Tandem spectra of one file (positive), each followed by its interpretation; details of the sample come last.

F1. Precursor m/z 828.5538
- 109.1059|3.6
- 125.0019|2.9
- 146.9805|68.3 <C2H5NaO4P+>
- 147.9861|2.8
- 149.0235|2.5
- 164.9898|3.1
- 184.0723|59.1
- 185.0735|4.6
- 239.2363|3.1
- 441.2114|2.7
- 441.2439|4.6
- 500.2932|2.1
- 513.2392|6.1 <C27H39NaO6P+>
- 550.3303|2.1
- 573.3113|3.1
- 623.5044|17.4
- 624.4568|4.0
- 624.5097|5.8
- 645.4859|100.0
- 646.3622|2.7
- 646.4894|43.5
- 647.4919|10.3
- 769.3350|3.3
- 769.4778|43.6 <C43H71NaO8P+ loss of C3H9N>
- 769.5587|2.0
- 770.4814|21.6
- 771.4763|6.9
- 828.5583|28.5
Call: Composition C46H80NNaO8P+; not identified further. It comes off at 459 s.

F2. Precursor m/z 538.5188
- 135.1246|2.3
- 158.9673|4.8
- 160.0358|2.0
- 200.9525|10.8
- 206.8937|2.7
- 208.8955|3.2
- 216.9238|13.4
- 218.9225|4.5
- 252.2643|9.1
- 253.2699|3.4
- 256.2615|5.0 <C16H34NO+>
- 264.2666|100.0 <C18H34N+>
- 265.2691|17.4
- 266.2590|2.1
- 282.2458|6.6
- 282.2783|9.8 <C18H36NO+>
- 284.2951|2.1
- 311.2871|2.1
Call: ceramide; Cer 18:1;O2/16:0; C34H67NO3; [M+H]+. It comes off at 567 s.

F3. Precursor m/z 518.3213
- 104.0673|2.0
- 104.1069|44.0 <C5H14NO+>
- 126.0209|5.7
- 146.9535|3.1
- 146.9824|26.6
- 148.0041|2.7
- 184.0723|10.9
- 199.1460|2.1
- 208.0629|3.6
- 213.1606|2.3
- 227.1344|2.3
- 313.2733|35.1 <C19H37O3+>
- 314.2728|9.9
- 319.2454|2.8
- 337.2548|3.1
- 415.2216|4.4 <C19H37NaO6P+>
- 459.2470|100.0 <C21H41NaO7P+ loss of C3H9N>
- 460.1696|2.1
- 460.2489|21.7
- 461.2540|4.1
- 462.2701|5.9
- 518.3215|6.8 <C24H50NNaO7P+ precursor>
Call: [M+Na]+ of LPC 16:0, C24H50NO7P. It comes off at 356 s.

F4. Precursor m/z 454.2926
- 98.9844|6.0 <H4O4P+>
- 109.1033|7.2
- 114.0941|7.0
- 133.0974|7.0
- 134.1112|6.3
- 146.1035|10.6
- 155.0108|6.1 <C3H8O5P+>
- 173.0139|9.7
- 184.0711|18.5 <C9H12O4+•>
- 187.1504|5.7
- 191.1825|7.2
- 215.1852|8.2
- 221.1069|6.4
- 227.1790|12.8 <C17H23+>
- 239.2378|6.9
- 253.1224|5.5
- 253.1946|9.6
- 255.2231|6.0
- 282.2756|43.4
- 283.2564|5.7
- 283.2794|6.0
- 304.8110|5.5
- 313.2131|14.9 <C14H34O5P+>
- 313.2720|100.0 <C19H37O3+>
- 314.2624|18.8
- 315.2625|5.7
- 381.3084|25.9
- 383.3101|6.0
Call: Composition C21H45NO7P+; not identified further. It comes off at 354 s.

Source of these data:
Source given for the study: animalia
Mass spectrometer: maXis
Preparation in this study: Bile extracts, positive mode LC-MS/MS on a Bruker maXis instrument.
Method: positive mode LC-MS/MS, maXis
Material: bile
Project: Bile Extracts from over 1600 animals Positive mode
